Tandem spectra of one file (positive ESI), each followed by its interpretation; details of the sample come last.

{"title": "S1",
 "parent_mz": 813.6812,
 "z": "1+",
 "ions": [[180.9330, 7.7], [184.0726, 100.0, "C5H15NO4P+"], [184.1925, 5.6], [185.0693, 11.0], [201.1243, 5.6, "C9H17N2O3+"], [243.1355, 5.8], [269.1179, 6.1], [339.2132, 7.5], [398.1797, 7.7], [453.1660, 9.1], [483.9405, 5.8], [540.3636, 5.6], [580.6106, 5.1], [605.6802, 5.1], [615.6421, 7.7, "C43H83O+ (C4H11N2O5P lost)"], [635.3421, 8.9], [643.5797, 8.9], [657.6572, 6.5], [658.1837, 5.1], [680.9335, 5.1], [710.5472, 8.6], [722.5590, 5.1], [746.1146, 6.8], [751.5800, 6.5], [767.5367, 12.8], [771.0864, 8.2], [809.5846, 6.1], [813.6840, 14.5, "C47H94N2O6P+ (precursor)"]]}
Fragments are those of a sphingomyelin. Mass fits SM 42:2;O2, C47H93N2O6P, as [M+H]+. Only the total of carbons and double bonds is known. Retention time: 266 s.

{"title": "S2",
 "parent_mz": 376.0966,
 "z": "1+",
 "ions": [[134.0390, 4.5], [135.0505, 9.0], [149.0695, 100.0, "C8H9N2O+"], [150.0508, 9.0, "C3H8N3O4+"], [150.0753, 10.6], [163.0639, 24.1], [179.0292, 10.3], [181.0728, 26.2], [198.0784, 20.1], [210.0218, 11.6, "C9H8NO3S+ (C8H10N2O2 lost)"], [228.0049, 13.2], [228.0330, 56.6, "C9H10NO4S+ (C8H8N2O lost)"], [229.0071, 6.6], [229.0422, 13.8], [274.9676, 5.3], [297.9073, 10.8], [306.9127, 8.2], [331.0526, 9.0], [376.0969, 6.9, "C17H18N3O5S+ (precursor)"]]}
C17H17N3O5S, [M+H]+: COc1ccc2[nH]c(S(=O)Cc3ncc(C(=O)O)c(OC)c3C)nc2c1 or an isomer (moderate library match). Retention time: 155 s.

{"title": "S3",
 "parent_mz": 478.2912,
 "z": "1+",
 "ions": [[113.0949, 6.0, "C7H13O+"], [143.9903, 5.6], [166.1019, 5.6], [170.7868, 7.1], [178.9819, 5.1], [241.8460, 6.0], [246.2244, 6.6], [251.1800, 6.6, "C19H23+"], [252.9443, 6.6], [263.2247, 13.0], [266.8867, 5.3], [306.2765, 5.8, "C20H36NO+ (C3H9O6P lost)"], [337.2723, 100.0, "C21H37O3+ (C2H8NO4P lost)"], [338.2773, 40.2], [339.1421, 4.9], [390.0379, 4.9], [398.4129, 6.0], [404.2891, 6.4, "C21H43NO4P+ (C2H2O3 lost)"], [415.1290, 6.6], [417.2372, 6.4, "C21H38O6P+ (C2H7NO lost)"], [433.1403, 5.4], [441.2983, 5.4], [446.3136, 6.4], [460.2793, 29.6, "C23H43NO6P+ (H2O lost)"], [461.2840, 6.0], [467.2445, 5.4], [475.9616, 6.2], [478.2866, 36.2, "C23H45NO7P+ (precursor)"]]}
lysophosphatidylethanolamine; LPE 18:2; C23H44NO7P; [M+H]+. Retention time: 251 s.

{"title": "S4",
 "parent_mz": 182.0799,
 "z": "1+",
 "ions": [[119.0471, 3.5, "C8H7O+ (CH5NO2 lost)"], [123.0440, 15.3, "C7H7O2+ (C2H5NO lost)"], [136.0757, 100.0, "C8H10NO+ (CH2O2 lost)"], [137.0767, 5.7], [141.9599, 5.5], [147.0396, 5.4], [159.9675, 3.5], [165.0546, 48.4, "C9H9O3+ (NH3 lost)"], [166.0582, 3.7], [182.0812, 40.8, "C9H12NO3+ (precursor)"]]}
Level 2: Tyrosine | C9H11NO3 | [M+H]+ | NC(Cc1ccc(O)cc1)C(=O)O. Retention time: 25 s.

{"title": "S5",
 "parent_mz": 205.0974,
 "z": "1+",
 "ions": [[115.0493, 5.3], [118.0649, 3.2, "C8H8N+ (C3H5NO2 lost)"], [144.0844, 7.2], [145.0793, 2.5], [145.9381, 3.8], [146.0597, 39.6, "C9H8NO+ (C2H5NO lost)"], [147.0605, 3.2], [159.0919, 16.7, "C10H11N2+ (CH2O2 lost)"], [188.0716, 100.0, "C11H10NO2+ (NH3 lost)"], [189.0775, 6.5], [205.0956, 9.6, "C11H13N2O2+ (precursor)"]]}
Neutral formula C11H12N2O2 ([M+H]+); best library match Tryptophan, SMILES c1ccc2c(CC(N)C(=O)O)c[nH]c2c1. The spectrum does not separate it from O=C(O)CNCc1c[nH]c2ccccc12. Retention time: 74 s.

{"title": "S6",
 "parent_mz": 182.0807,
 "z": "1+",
 "ions": [[91.0513, 2.8], [109.0660, 2.7], [110.0243, 2.4], [115.0465, 2.4], [119.0485, 7.5, "C8H7O+ (CH5NO2 lost)"], [123.0440, 20.3, "C7H7O2+ (C2H5NO lost)"], [136.0749, 100.0, "C8H10NO+ (CH2O2 lost)"], [137.0780, 6.5], [138.0609, 1.5], [147.0439, 6.8, "C9H7O2+ (H2O + NH3 lost)"], [164.9803, 1.7], [165.0547, 76.2, "C9H9O3+ (NH3 lost)"], [166.0585, 9.8], [182.0799, 18.4, "C9H12NO3+ (precursor)"]]}
Putatively Tyrosine (C9H11NO3, [M+H]+): NC(Cc1ccc(O)cc1)C(=O)O. Retention time: 22 s.

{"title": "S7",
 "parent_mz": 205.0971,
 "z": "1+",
 "ions": [[118.0634, 6.7, "C8H8N+ (C3H5NO2 lost)"], [132.0789, 3.6, "C9H10N+ (C2H3NO2 lost)"], [144.0429, 2.5], [144.0810, 4.3, "C10H10N+ (CH3NO2 lost)"], [145.9267, 2.0], [146.0594, 33.0, "C9H8NO+ (C2H5NO lost)"], [147.0647, 10.8], [155.0579, 3.0], [159.0884, 5.3], [188.0284, 2.4], [188.0703, 100.0, "C11H10NO2+ (NH3 lost)"], [189.0699, 4.2], [205.0974, 17.7, "C11H13N2O2+ (precursor)"]]}
[M+H]+, C11H12N2O2, NC(Cc1c[nH]c2ccccc12)C(=O)O, Tryptophan [level 2] Alternative with the same formula: O=C(O)CNCc1c[nH]c2ccccc12. Retention time: 75 s.

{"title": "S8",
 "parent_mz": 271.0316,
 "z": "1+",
 "ions": [[92.0494, 2.4, "C6H6N+ from *c1ccc(N)cc1"], [96.0473, 3.1], [108.0438, 1.8, "C6H6NO+ (C3H5N3OS2 lost)"], [115.0211, 2.6], [115.0405, 2.3], [116.0249, 2.0], [137.1317, 3.0], [156.0117, 100.0, "C6H6NO2S+ from *S(=O)(=O)c1ccc(N)cc1"], [157.0117, 10.9, "C7H9S2+ (C2H2N4O2 lost)"], [187.2236, 2.2], [201.0108, 1.6], [210.1041, 3.9], [230.8879, 1.8], [252.1261, 2.8], [261.0620, 2.9], [271.0339, 52.6]]}
Neutral formula C9H10N4O2S2 ([M+H]+); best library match sulfamethizole, SMILES Cc1nnc(NS(=O)(=O)c2ccc(N)cc2)s1. Retention time: 146 s.

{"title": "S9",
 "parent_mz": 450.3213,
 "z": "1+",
 "ions": [[133.0987, 2.6], [135.1165, 2.2], [139.1146, 2.3], [149.0932, 1.9], [149.1366, 2.3], [175.1473, 2.4], [187.1544, 3.4], [197.1284, 2.1], [201.1642, 3.6], [203.1792, 1.8], [213.1758, 2.0], [215.1811, 5.5], [244.2142, 3.5], [292.1869, 1.9], [304.2029, 1.9], [306.1998, 2.5], [321.2534, 6.1, "C24H33+ (C2H11NO5 lost)"], [322.2648, 4.5], [332.2236, 2.9], [339.2696, 13.2, "C24H35O+ (C2H9NO4 lost)"], [340.2671, 2.6], [357.2308, 1.8], [400.8924, 2.2], [414.3011, 100.0, "C26H40NO3+ (2 H2O lost)"], [415.3032, 31.8], [432.3095, 14.7, "C26H42NO4+ (H2O lost)"], [433.3183, 3.1], [450.3226, 2.2, "C26H44NO5+ (precursor)"]]}
[M+H]+ of C26H43NO5: Glycoursodeoxycholic acid, CC(CCC(=O)NCC(=O)O)C1CCC2C3C(O)CC4CC(O)CCC4(C)C3CCC12C, or an isomer much like it. Confidence 0.96. Retention time: 226 s.

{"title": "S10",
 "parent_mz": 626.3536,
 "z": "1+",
 "ions": [[151.1137, 4.1], [169.0272, 2.2], [203.1402, 2.2], [205.1577, 2.6], [239.1812, 2.9], [264.1603, 2.5], [304.0330, 2.7], [327.1288, 2.3], [339.2712, 9.8], [354.9414, 3.6], [378.0212, 2.6], [414.2997, 19.8, "C26H40NO3+"], [415.2981, 6.0, "C30H39O+"], [426.9019, 2.3], [431.4908, 2.2], [432.3102, 100.0, "C26H42NO4+ (C6H10O7 lost)"], [433.3145, 40.5], [434.3282, 2.7], [450.3190, 45.0, "C26H44NO5+ (C6H8O6 lost)"], [451.3244, 9.4], [541.0057, 4.3], [551.8788, 2.4], [559.0292, 2.6], [621.9370, 2.2], [622.0413, 4.1], [623.0309, 62.4], [624.0312, 28.6], [626.3502, 2.5, "C32H52NO11+ (precursor)"]]}
C32H52NO11+; most likely C32H51NO11 as [M+H]+. No structure assigned. Likely class: Steroids and steroid derivatives. Confidence 0.97. Retention time: 206 s.
Possible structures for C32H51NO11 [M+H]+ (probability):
  Glycochenodeoxycholic acid 3-glucuronide, CC(CCC(=O)NCC(=O)O)C1CCC2C3C(O)CC4CC(OC5OC(C(=O)O)C(O)C(O)C5O)CCC4(C)C3CCC12C: 24%
  CC(CCC(=O)NCC(=O)O)C1CCC2C3CCC4CC(OC5OC(C(=O)O)C(O)C(O)C5O)CCC4(C)C3CC(O)C12C (in silico): 5%
  something else: 71%

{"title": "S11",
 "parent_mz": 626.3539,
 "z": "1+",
 "ions": [[76.0402, 11.2, "C2H6NO2+"], [158.0792, 6.2, "C7H12NO3+"], [201.1194, 3.5], [201.1599, 3.7], [210.1132, 4.2, "C11H16NO3+"], [213.1643, 4.7, "C16H21+"], [229.1610, 5.1], [276.2247, 4.1], [339.2680, 9.0, "C24H35O+"], [381.3072, 4.7], [414.2993, 21.9, "C26H40NO3+"], [415.3021, 5.2], [432.3104, 100.0, "C26H42NO4+ (C6H10O7 lost)"], [433.3170, 38.9], [434.3188, 9.7], [450.3217, 46.1, "C26H44NO5+ (C6H8O6 lost)"], [451.3232, 16.7], [475.7111, 3.7], [478.0049, 4.7], [500.8669, 3.7], [502.9959, 3.7], [541.0030, 5.2], [567.1774, 3.8], [575.4783, 4.5], [608.3343, 5.3, "C32H50NO10+ (H2O lost)"], [622.0276, 7.1], [623.0285, 96.3], [624.0375, 33.2]]}
C32H52NO11+; most likely C32H51NO11 as [M+H]+. No structure assigned. Likely class: Steroids and steroid derivatives. Confidence 0.96. Retention time: 207 s.
Possible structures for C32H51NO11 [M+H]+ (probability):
  Glycochenodeoxycholic acid 3-glucuronide, CC(CCC(=O)NCC(=O)O)C1CCC2C3C(O)CC4CC(OC5OC(C(=O)O)C(O)C(O)C5O)CCC4(C)C3CCC12C: 24%
  CC(CCC(=O)NCC(=O)O)C1CCC2C3CCC4CC(OC5OC(C(=O)O)C(O)C(O)C5O)CCC4(C)C3CC(O)C12C (in silico): 5%
  something else: 71%

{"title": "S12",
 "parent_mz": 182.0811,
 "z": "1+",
 "ions": [[91.0551, 4.4, "C7H7+ (C2H5NO3 lost)"], [118.0695, 2.0], [119.0482, 13.2, "C8H7O+ (CH5NO2 lost)"], [123.0445, 19.9, "C7H7O2+ (C2H5NO lost)"], [124.0491, 1.6], [136.0753, 98.2, "C8H10NO+ (CH2O2 lost)"], [136.1581, 1.1], [137.0785, 5.8], [138.0677, 2.3], [147.0449, 9.9, "C9H7O2+ (H2O + NH3 lost)"], [165.0537, 100.0, "C9H9O3+ (NH3 lost)"], [166.0599, 9.0], [182.0806, 40.5, "C9H12NO3+ (precursor)"]]}
Neutral formula C9H11NO3 ([M+H]+); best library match Tyrosine, SMILES OC(=O)C(N)Cc1ccc(O)cc1. Retention time: 23 s.

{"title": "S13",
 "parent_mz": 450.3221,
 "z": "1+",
 "ions": [[121.1047, 2.9], [136.1206, 4.4], [149.1310, 2.9], [173.1296, 4.6], [178.1293, 4.0], [189.1640, 4.3, "C14H21+"], [199.0011, 3.2], [201.1622, 2.6], [215.1812, 3.7], [220.7654, 2.7], [250.1421, 2.7], [252.1596, 3.8], [280.1943, 3.9], [298.2327, 2.6], [300.1321, 3.0], [310.8306, 2.6], [321.2601, 10.0, "C17H37O5+ (C9H7N lost)"], [339.2672, 19.4, "C24H35O+ (C2H9NO4 lost)"], [358.2321, 2.7], [359.2930, 3.4], [363.0074, 2.7], [366.4444, 3.3], [408.0086, 2.9], [414.3020, 100.0, "C26H40NO3+ (2 H2O lost)"], [415.3034, 29.5], [432.3097, 29.2, "C26H42NO4+ (H2O lost)"], [433.3148, 4.1], [450.3227, 4.3, "C26H44NO5+ (precursor)"]]}
[M+H]+ of C26H43NO5: Glycoursodeoxycholic acid, CC(CCC(=O)NCC(=O)O)C1CCC2C3C(O)CC4CC(O)CCC4(C)C3CCC12C, or an isomer much like it. Confidence 0.95. Retention time: 224 s.

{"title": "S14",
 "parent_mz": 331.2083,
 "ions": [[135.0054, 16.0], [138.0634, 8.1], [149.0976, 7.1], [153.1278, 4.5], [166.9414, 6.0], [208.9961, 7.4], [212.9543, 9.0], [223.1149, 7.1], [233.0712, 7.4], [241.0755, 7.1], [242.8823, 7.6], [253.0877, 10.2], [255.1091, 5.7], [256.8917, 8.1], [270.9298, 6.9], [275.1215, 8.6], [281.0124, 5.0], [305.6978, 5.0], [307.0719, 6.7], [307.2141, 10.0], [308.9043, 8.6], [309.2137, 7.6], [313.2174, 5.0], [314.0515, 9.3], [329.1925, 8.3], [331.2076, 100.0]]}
Unknown. Retention time: 177 s.

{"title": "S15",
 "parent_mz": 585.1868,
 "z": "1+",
 "ions": [[132.0660, 4.1, "C5H10NO3+"], [160.0595, 22.3, "C6H10NO4+"], [161.0621, 3.0], [247.0911, 2.4], [293.0983, 100.0], [294.1024, 12.9], [295.1032, 1.9]]}
Composition C20H33N4O16+; not identified further. Confidence 0.98. Retention time: 22 s.

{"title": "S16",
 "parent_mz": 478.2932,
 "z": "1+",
 "ions": [[123.1147, 7.4, "C9H15+"], [125.0978, 8.4], [135.1128, 10.1], [173.0231, 15.0], [184.8835, 8.6], [190.9282, 8.6], [216.0652, 8.8, "C12H10NO3+"], [248.9094, 6.4], [264.2463, 7.6], [283.0536, 6.9], [299.1443, 7.4], [307.8240, 7.9], [330.9338, 9.8], [337.2741, 100.0, "C21H37O3+ (C2H8NO4P lost)"], [338.2682, 6.1, "C20H36NO3+ (C3H9O4P lost)"], [341.8426, 6.6], [345.7046, 6.6], [352.8563, 7.9], [401.2282, 6.9], [410.4373, 12.8], [421.2133, 6.9], [434.9870, 6.1], [438.1180, 7.9], [441.3459, 7.9], [460.2819, 6.9, "C23H43NO6P+ (H2O lost)"], [475.2436, 11.1], [475.2898, 8.1], [478.2990, 42.3]]}
[M+H]+ of LPE 18:2, C23H44NO7P (rule-based lipid annotation). Retention time: 253 s.

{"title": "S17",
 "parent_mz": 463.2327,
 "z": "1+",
 "ions": [[85.0296, 3.7], [113.0231, 4.4, "C5H5O3+"], [131.0348, 5.1, "C5H7O4+"], [141.0187, 24.8, "C6H5O4+"], [159.0283, 7.9, "C6H7O5+"], [163.0724, 3.6], [165.0904, 2.3], [175.0786, 3.3], [177.0390, 2.5], [191.1070, 49.8, "C12H15O2+"], [192.1095, 8.1], [205.1233, 36.1, "C13H17O2+"], [206.1240, 6.1], [217.1232, 12.6, "C14H17O2+"], [218.1213, 4.3], [227.1440, 2.3], [245.1537, 14.0, "C16H21O2+"], [269.1957, 3.6], [285.1824, 4.4, "C19H25O2+ (C6H10O6 lost)"], [287.2007, 100.0, "C19H27O2+ (C6H8O6 lost)"], [288.2049, 20.8], [289.2038, 3.1], [297.1901, 2.5], [367.1393, 10.2, "C18H23O8+ (C7H12 lost)"], [375.1477, 2.7], [427.2124, 5.5, "C25H31O6+ (2 H2O lost)"], [445.2245, 4.4, "C25H33O7+ (H2O lost)"], [463.2299, 30.2, "C25H35O8+ (precursor)"]]}
Composition C25H35O8+; not identified further. Confidence 0.97. Retention time: 228 s.

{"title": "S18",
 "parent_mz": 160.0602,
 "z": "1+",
 "ions": [[86.0598, 2.4], [88.0384, 11.9, "C3H6NO2+ (C3H4O2 lost)"], [114.0540, 12.6, "C5H8NO2+ (CH2O2 lost)"], [132.0653, 64.2, "C5H10NO3+ (CO lost)"], [133.0675, 4.4], [153.9595, 2.9], [160.0600, 100.0, "C6H10NO4+ (precursor)"]]}
Composition C6H10NO4+; not identified further. Possibly formed in the source. Confidence 0.96. Retention time: 21 s.

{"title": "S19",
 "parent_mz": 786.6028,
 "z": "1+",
 "ions": [[75.0341, 9.4], [84.0446, 4.7, "C4H6NO+"], [104.1052, 6.7, "C5H14NO+"], [115.0501, 4.7], [184.0743, 100.0], [185.0778, 20.7], [220.9407, 7.7], [241.7842, 6.3], [367.0107, 8.9], [397.2278, 4.3], [401.8972, 4.1], [520.0216, 4.1], [540.6381, 5.7], [574.6360, 6.5], [576.4737, 5.1, "C32H67NO5P+"], [579.8763, 6.1], [608.6155, 7.7, "C43H78N+ (CH7O8P lost)"], [621.0080, 5.7], [621.4929, 7.9], [624.1927, 4.7], [627.0485, 5.9], [650.6847, 5.5], [677.1653, 5.3], [684.3154, 8.5], [697.8680, 4.5], [703.6849, 4.1], [781.9062, 5.5], [786.6020, 24.8, "C44H85NO8P+ (precursor)"]]}
Fragments are those of a phosphatidylcholine. Mass fits PC 36:2, C44H84NO8P, as [M+H]+. Only the total of carbons and double bonds is known. Retention time: 265 s.

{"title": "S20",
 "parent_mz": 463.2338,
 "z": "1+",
 "ions": [[113.0257, 3.8], [123.1151, 4.7, "C9H15+"], [141.0192, 23.7, "C6H5O4+"], [159.0283, 11.3, "C6H7O5+"], [163.0749, 5.3, "C10H11O2+"], [165.0901, 3.8], [184.0767, 2.9], [191.1057, 31.6, "C12H15O2+"], [192.1107, 5.7], [205.1226, 45.6, "C13H17O2+"], [206.1250, 6.0], [217.1220, 7.2, "C14H17O2+"], [218.8665, 3.2], [245.1572, 5.3], [255.1385, 4.7, "C17H19O2+"], [287.2022, 100.0, "C19H27O2+ (C6H8O6 lost)"], [288.2047, 17.0], [289.2090, 3.8], [294.8835, 3.8], [326.0453, 2.9], [334.9710, 2.9], [342.8004, 3.8], [367.1360, 5.8, "C18H23O8+ (C7H12 lost)"], [381.1498, 4.3, "C19H25O8+ (C6H10 lost)"], [427.2131, 3.0], [428.2111, 3.2], [445.2258, 5.2], [463.2302, 27.3, "C25H35O8+ (precursor)"]]}
Composition C25H35O8+; not identified further. Confidence 0.97. Retention time: 227 s.

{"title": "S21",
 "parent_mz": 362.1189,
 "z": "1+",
 "ions": [[120.0771, 6.3, "C3H10N3O2+"], [148.9244, 3.8], [150.0901, 34.5, "C9H12NO+ from *Cc1ncc(C)c(OC)c1C"], [151.0932, 17.8], [166.0894, 5.0], [167.0912, 6.6], [168.1037, 18.1], [169.0997, 5.6, "C13H13+ (C4H7N3O4S lost)"], [195.0224, 15.4], [213.0062, 6.5], [214.0480, 10.8, "C12H8NO3+ (C5H12N2OS lost)"], [268.1051, 5.4, "C15H14N3O2+ (C2H6O2S lost)"], [274.1294, 5.9], [297.2176, 4.8], [298.1585, 30.2], [323.1447, 4.3], [344.0899, 4.5], [362.1188, 100.0, "C17H20N3O4S+ (precursor)"]]}
Omeprazole sulfone, COc1ccc2nc(S(=O)(=O)Cc3ncc(C)c(OC)c3C)[nH]c2c1; C17H19N3O4S, [M+H]+. No standard was run. Confidence 0.91. Retention time: 182 s.
Possible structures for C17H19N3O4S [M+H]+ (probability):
  Omeprazole sulfone, COc1ccc2nc(S(=O)(=O)Cc3ncc(C)c(OC)c3C)[nH]c2c1: 91%
  something else: 9%

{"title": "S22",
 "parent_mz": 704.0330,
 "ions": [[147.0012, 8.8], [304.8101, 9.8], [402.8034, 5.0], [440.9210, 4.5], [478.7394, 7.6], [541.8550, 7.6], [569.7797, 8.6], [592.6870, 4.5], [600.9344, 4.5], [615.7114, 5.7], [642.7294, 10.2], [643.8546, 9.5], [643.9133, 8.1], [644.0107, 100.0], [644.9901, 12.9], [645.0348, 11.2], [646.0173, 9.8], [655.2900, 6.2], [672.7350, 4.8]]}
Unknown. Retention time: 48 s.

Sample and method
Organism: Homo sapiens
MS platform: maXis
Study: DrugMetabolism
